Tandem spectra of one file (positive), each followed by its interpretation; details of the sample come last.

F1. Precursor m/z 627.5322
91.054 93 C7H7+
93.070 287 C7H9+
95.085 413 C7H11+
97.101 157 C7H13+
105.070 87 C8H9+
107.085 272 C8H11+
109.101 277 C8H13+
111.117 81 C8H15+
119.085 71 C9H11+
121.101 428 C9H13+
123.117 104 C9H15+
131.085 69 C10H11+
133.101 63 C10H13+
135.117 301 C10H15+
137.132 56 C10H17+
145.101 61 C11H13+
147.117 57 C11H15+
149.132 151 C11H17+
159.116 47 C12H15+
161.133 65 C12H17+
163.148 233 C12H19+
175.148 51 C13H19+
177.164 61 C13H21+
247.242 99 C18H31+
265.252 221 C18H33O+
289.252 67 C20H33O+
339.289 50 C21H39O3+
627.534 999 precursor
C41H71O4+; most likely C41H72O5 as [M+H-H2O]+. No structure assigned. Likely class: Glycerolipids. Estimated probability 0.99. Observed at 2789 s.

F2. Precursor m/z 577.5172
93.070 126 C7H9+
95.085 999 C7H11+
97.101 377 C7H13+
107.085 113 C8H11+
109.101 667 C8H13+
111.117 137 C8H15+
113.096 33
121.101 280 C9H13+
123.117 270 C9H15+
135.117 254 C10H15+
137.133 99 C10H17+
149.132 171 C11H17+
151.148 70 C11H19+
163.148 69 C12H19+
165.164 61 C12H21+
239.237 70 C16H31O+
247.242 74 C18H31+
265.252 127 C18H33O+
577.518 287 precursor
Composition C37H69O4+; not identified further. Likely class: Glycerolipids. Estimated probability 1.00. Observed at 2801 s.

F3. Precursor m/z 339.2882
93.069 73 C7H9+
94.108 13
95.085 281 C7H11+
97.064 49 C6H9O+
97.101 229 C7H13+
107.085 91 C8H11+
109.101 187 C8H13+
111.080 44 C7H11O+
111.117 90 C8H15+
113.095 18 C7H13O+
121.101 254 C9H13+
123.117 65 C9H15+
125.096 34 C8H13O+
125.132 14 C9H17+
135.117 224 C10H15+
139.112 45 C9H15O+
149.132 118 C11H17+ loss of C10H22O3
151.148 26 C11H19+ loss of C10H20O3
153.127 38 C10H17O+ loss of C11H22O2
163.148 52 C12H19+ loss of C9H20O3
165.163 16 C12H21+ loss of C9H18O3
167.142 22 C11H19O+ loss of C10H20O2
177.164 32 C13H21+ loss of C8H18O3
181.158 18 C12H21O+ loss of C9H18O2
191.180 20 C14H23+ loss of C7H16O3
247.242 59 C18H31+ loss of C3H8O3
265.252 68 C18H33O+ loss of C3H6O2
339.289 999 precursor
Composition C21H39O3+; not identified further. Estimated probability 1.00. Observed at 2820 s.

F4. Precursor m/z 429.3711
98.984 38
149.096 58 C10H13O+
163.112 177 C11H15O+
165.091 999 C10H13O2+
175.111 48 C12H15O+
177.091 85 C11H13O2+
191.106 100 C12H15O2+
201.127 38
205.122 127 C13H17O2+
215.143 30
219.138 107 C14H19O2+
233.153 67 C15H21O2+ loss of C14H28
247.169 38
261.184 32
275.201 35
289.215 49 C19H29O2+ loss of C10H20
303.232 41 C20H31O2+ loss of C9H18
359.029 34
401.341 64 C27H45O2+ loss of C2H4
411.362 35
429.372 541 precursor
Composition C29H49O2+; not identified further. Likely class: Prenol lipids. Estimated probability 0.97. Observed at 2828 s.

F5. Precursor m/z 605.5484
93.069 60 C7H9+
95.085 503 C7H11+
96.088 18
97.101 253 C7H13+
107.085 69 C8H11+
109.101 350 C8H13+
110.104 21
111.117 121 C8H15+
121.101 228 C9H13+
123.117 190 C9H15+
125.096 18
125.133 29 C9H17+
135.116 214 C10H15+
137.132 64 C10H17+
149.132 121 C11H17+
151.148 45 C11H19+
153.128 27 C10H17O+
163.148 50 C12H19+
165.164 38 C12H21+
179.178 16
247.242 107 C18H31+
249.259 21 C18H33+
265.252 228 C18H33O+
267.268 78 C18H35O+
605.549 999 precursor
Composition C39H73O4+; not identified further. Likely class: Glycerolipids. Estimated probability 1.00. Observed at 2851 s.

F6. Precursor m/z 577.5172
93.069 42 C7H9+
95.085 342 C7H11+
97.065 11
97.101 151 C7H13+
107.085 42 C8H11+
109.101 253 C8H13+
111.080 13
111.117 76 C8H15+
121.101 152 C9H13+
123.117 122 C9H15+
125.132 20 C9H17+
135.117 148 C10H15+
137.132 63 C10H17+
149.132 75 C11H17+
151.148 43 C11H19+
153.127 27 C10H17O+
163.148 29 C12H19+
165.164 35 C12H21+
177.164 11
221.226 23 C16H29+
239.237 135 C16H31O+
247.242 76 C18H31+
265.252 182 C18H33O+
577.518 999 precursor
Composition C37H69O4+; not identified further. Likely class: Glycerolipids. Estimated probability 1.00. Observed at 2865 s.

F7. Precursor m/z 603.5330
91.054 39
93.070 318 C7H9+
95.085 999 C7H11+
97.065 41 C6H9O+
97.101 503 C7H13+
99.080 39
107.085 280 C8H11+
109.101 693 C8H13+
111.080 66 C7H11O+
111.117 208 C8H15+
113.096 41 C7H13O+
121.101 656 C9H13+
123.117 208 C9H15+
135.117 604 C10H15+
137.133 70 C10H17+
149.132 297 C11H17+
151.148 61 C11H19+
153.127 46 C10H17O+
163.148 111 C12H19+
165.164 63 C12H21+
177.164 45 C13H21+
247.242 143 C18H31+
265.252 177 C18H33O+
603.535 114 precursor
C39H71O4+; most likely C39H72O5 as [M+H-H2O]+. No structure assigned. Likely class: Glycerolipids. Estimated probability 0.96. Observed at 2869 s.

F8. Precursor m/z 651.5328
91.054 999 C7H7+
93.070 598 C7H9+
95.085 887 C7H11+
97.101 213 C7H13+
105.044 95
105.070 617 C8H9+
107.085 297 C8H11+
109.101 511 C8H13+
111.117 93 C8H15+
117.070 616 C9H9+
119.085 593 C9H11+
121.101 192 C9H13+
123.117 213 C9H15+
129.070 281 C10H9+
131.085 819 C10H11+
133.101 336 C10H13+
135.117 118 C10H15+
143.085 275 C11H11+
145.101 475 C11H13+
147.117 137 C11H15+
155.085 119 C12H11+
157.101 187 C12H13+
159.117 272 C12H15+
161.132 112 C12H17+
169.101 109 C13H13+
171.117 103 C13H15+
173.132 98 C13H17+
651.538 113 precursor
C43H71O4+; most likely C43H72O5 as [M+H-H2O]+. No structure assigned. Likely class: Glycerolipids. Estimated probability 0.95. Observed at 3000 s.

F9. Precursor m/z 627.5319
91.054 184 C7H7+
93.069 99 C7H9+
95.085 307 C7H11+
97.064 41 C6H9O+
97.101 92 C7H13+
105.070 151 C8H9+
107.085 63 C8H11+
109.101 170 C8H13+
111.117 50 C8H15+
117.070 65 C9H9+
119.085 202 C9H11+
121.101 86 C9H13+
123.117 93 C9H15+
131.085 84 C10H11+
133.101 185 C10H13+
135.117 45 C10H15+
137.132 50 C10H17+
145.101 53 C11H13+
147.116 78 C11H15+
161.132 41 C12H17+
171.117 46 C13H15+
203.179 197 C15H23+
264.269 76
267.268 58 C18H35O+
269.226 58 C20H29+
341.304 999 C21H41O3+
395.315 95 C24H43O4+
627.534 344 precursor
C41H71O4+; most likely C41H72O5 as [M+H-H2O]+. No structure assigned. Likely class: Glycerolipids. Estimated probability 0.95. Observed at 3052 s.

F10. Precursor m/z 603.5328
91.054 29 C7H7+
93.070 72 C7H9+
95.085 423 C7H11+
97.101 151 C7H13+
105.070 24 C8H9+
107.085 72 C8H11+
109.101 300 C8H13+
111.117 84 C8H15+
119.085 41 C9H11+
121.101 110 C9H13+
123.117 204 C9H15+
133.101 65 C10H13+
135.117 99 C10H15+
137.132 108 C10H17+
147.117 58 C11H15+
149.132 64 C11H17+
151.148 43 C11H19+
153.127 25 C10H17O+
161.132 66 C12H17+
163.148 55 C12H19+
165.164 19 C12H21+
175.148 55 C13H19+
189.163 25 C14H21+
245.225 49 C18H29+
263.237 148 C18H31O+
265.252 33 C18H33O+
267.268 73 C18H35O+
603.534 999 precursor
C39H71O4+; most likely C39H72O5 as [M+H-H2O]+. No structure assigned. Likely class: Glycerolipids. Estimated probability 0.92. Observed at 3068 s.

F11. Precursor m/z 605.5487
93.069 47 C7H9+
95.085 521 C7H11+
97.101 258 C7H13+
107.085 55 C8H11+
109.101 399 C8H13+
111.080 16
111.117 137 C8H15+
113.096 23 C7H13O+
121.101 138 C9H13+
123.117 193 C9H15+
125.132 24 C9H17+
135.117 151 C10H15+
137.132 75 C10H17+
149.132 95 C11H17+
151.148 59 C11H19+
163.148 52 C12H19+
165.163 45 C12H21+
177.164 19
179.179 18
191.179 19
247.242 85 C18H31+
249.258 28 C18H33+
265.252 203 C18H33O+
267.268 85 C18H35O+
605.550 999 precursor
C39H73O4+; most likely C39H74O5 as [M+H-H2O]+. No structure assigned. Likely class: Glycerolipids. Estimated probability 0.95. Observed at 3090 s.

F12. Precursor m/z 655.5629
91.054 322 C7H7+
93.070 194 C7H9+
95.085 498 C7H11+
97.101 176 C7H13+
99.080 54 C6H11O+
105.070 324 C8H9+
107.085 127 C8H11+
109.101 309 C8H13+
111.117 95 C8H15+
117.070 110 C9H9+
119.085 349 C9H11+
121.101 141 C9H13+
123.117 182 C9H15+
131.085 159 C10H11+
133.101 294 C10H13+
135.117 98 C10H15+
137.132 92 C10H17+
145.101 105 C11H13+
147.117 159 C11H15+
159.117 58 C12H15+
161.132 84 C12H17+
175.148 64 C13H19+
185.132 44 C14H17+
187.148 46 C14H19+
203.179 234 C15H23+
267.268 82 C18H35O+
341.305 62 C21H41O3+
655.566 999 precursor
C43H75O4+; most likely C43H76O5 as [M+H-H2O]+. No structure assigned. Likely class: Glycerolipids. Estimated probability 0.97. Observed at 3096 s.

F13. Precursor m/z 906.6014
184.073 999 C5H15NO4P+
196.880 30
204.210 30
272.724 35
297.297 37
308.003 127
308.064 50
311.293 71 C20H39O2+
341.302 36
346.773 33
402.973 31
493.205 31
502.329 355
688.719 32
752.096 32
834.143 37
846.479 38
848.449 36
phosphatidylcholine; PC 46:12; C54H84NO8P; [M+H]+. Observed at 3109 s.

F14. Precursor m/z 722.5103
91.054 175 C7H7+
93.069 165 C7H9+
95.085 174 C7H11+
97.064 71 C6H9O+
105.070 165 C8H9+
107.085 126 C8H11+
109.101 73 C8H13+
117.070 97 C9H9+
119.085 267 C9H11+
121.101 150 C9H13+
129.054 201 C6H9O3+
131.085 132 C10H11+
133.101 202 C10H13+
135.117 75 C10H15+
145.101 88 C11H13+
147.117 108 C11H15+
157.101 94 C12H13+
159.117 50 C12H15+
161.132 66 C12H17+
171.117 84 C13H15+
175.148 63 C13H19+
184.073 119 C5H15NO4P+
185.132 58 C14H17+
203.179 290 C15H23+
264.268 404 C18H34N+
269.226 113 C20H29+
361.273 999 C23H37O3+
362.245 464
Composition C41H73NO7P+; not identified further. Likely class: Glycerophospholipids. Estimated probability 1.00. Observed at 3142 s.

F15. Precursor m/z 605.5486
93.070 28 C7H9+
95.085 337 C7H11+
97.101 175 C7H13+
99.080 13
107.085 31 C8H11+
109.101 253 C8H13+
111.117 96 C8H15+
113.096 19 C7H13O+
121.101 100 C9H13+
123.117 115 C9H15+
125.132 22 C9H17+
135.117 98 C10H15+
137.132 58 C10H17+
149.132 62 C11H17+
151.148 39 C11H19+
163.148 33 C12H19+
165.163 33 C12H21+
177.163 19 C13H21+
191.179 11
247.242 55 C18H31+
249.257 17 C18H33+
265.252 165 C18H33O+
267.268 74 C18H35O+
605.550 999 precursor
C39H73O4+; most likely C39H74O5 as [M+H-H2O]+. No structure assigned. Estimated probability 0.95. Observed at 3149 s.

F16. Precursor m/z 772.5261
91.054 40 C7H7+
93.070 41 C7H9+
119.085 39
125.000 32
131.085 38
145.101 31
184.073 999 C5H15NO4P+
185.077 157
186.078 43
290.284 59 C20H36N+
385.273 430 C25H37O3+
388.261 98
Composition C45H75NO7P+; not identified further. Estimated probability 0.99. Observed at 3151 s.

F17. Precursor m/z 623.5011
91.054 837 C7H7+
93.069 566 C7H9+
95.085 990 C7H11+
97.101 190 C7H13+
105.070 549 C8H9+
107.085 307 C8H11+
109.101 633 C8H13+
117.070 564 C9H9+
119.085 609 C9H11+
121.101 214 C9H13+
123.117 271 C9H15+
129.070 239 C10H9+
131.085 761 C10H11+
133.101 356 C10H13+
137.132 127 C10H17+
143.085 249 C11H11+
145.101 462 C11H13+
147.117 178 C11H15+
157.101 184 C12H13+
159.117 292 C12H15+
161.132 135 C12H17+
169.101 102 C13H13+
171.117 139 C13H15+
173.132 123 C13H17+
201.163 162 C15H21+
239.237 193 C16H31O+
313.273 166 C19H37O3+
623.503 999 precursor
C41H67O4+; most likely C41H68O5 as [M+H-H2O]+. No structure assigned. Likely class: Glycerolipids. Estimated probability 0.96. Observed at 3155 s.

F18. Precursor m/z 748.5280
91.054 88 C7H7+
93.070 75 C7H9+
95.085 90 C7H11+
105.070 87 C8H9+
107.085 71 C8H11+
109.101 46 C8H13+
117.070 51 C9H9+
119.085 145 C9H11+
121.101 89 C9H13+
129.054 113 C6H9O3+
131.085 74 C10H11+
133.101 111 C10H13+
135.117 44 C10H15+
145.101 50 C11H13+
147.117 66 C11H15+
157.101 60 C12H13+
159.117 36
161.132 49 C12H17+
171.117 54 C13H15+
175.148 43 C13H19+
184.073 336 C5H15NO4P+
185.132 39
203.179 196 C15H23+
269.226 85 C20H29+
290.284 173 C20H36N+
308.294 32
361.273 999 C23H37O3+
388.261 373
Composition C43H75NO7P+; not identified further. Likely class: Glycerophospholipids. Estimated probability 1.00. Observed at 3190 s.

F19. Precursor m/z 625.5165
91.054 518 C7H7+
93.070 438 C7H9+
95.085 836 C7H11+
97.101 234 C7H13+
105.070 385 C8H9+
107.085 296 C8H11+
109.101 505 C8H13+
111.116 106 C8H15+
117.070 293 C9H9+
119.085 523 C9H11+
121.101 429 C9H13+
123.117 214 C9H15+
129.070 120 C10H9+
131.085 410 C10H11+
133.101 400 C10H13+
135.117 345 C10H15+
143.086 110 C11H11+
145.101 254 C11H13+
147.117 207 C11H15+
149.132 171 C11H17+
157.101 135 C12H13+
159.117 143 C12H15+
161.132 117 C12H17+
171.117 110 C13H15+
203.179 236 C15H23+
265.252 157 C18H33O+
339.289 999 C21H39O3+
625.518 724 precursor
C41H69O4+; most likely C41H70O5 as [M+H-H2O]+. No structure assigned. Likely class: Glycerolipids. Estimated probability 0.98. Observed at 3230 s.

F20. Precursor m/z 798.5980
125.000 31
184.073 999 C5H15NO4P+
185.077 195
186.077 50
198.089 336 C6H17NO4P+
502.328 35
Composition C45H85NO8P+; not identified further. Estimated probability 0.99. Observed at 3266 s.

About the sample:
Organism: Papio anubis
Acquired on: LTQ Orbitrap Velos (Thermo Scientific)
Study design: Study of how moderate maternal nutrient restriction causing intrauterine growth restriction affects fetal baboon cardiac tissue. Lipidomics of fetal heart tissue was done, with fetuses from control-fed or 70% diet-restricted mothers.
Sample metadata: material: fetal cardiac tissue
Dataset: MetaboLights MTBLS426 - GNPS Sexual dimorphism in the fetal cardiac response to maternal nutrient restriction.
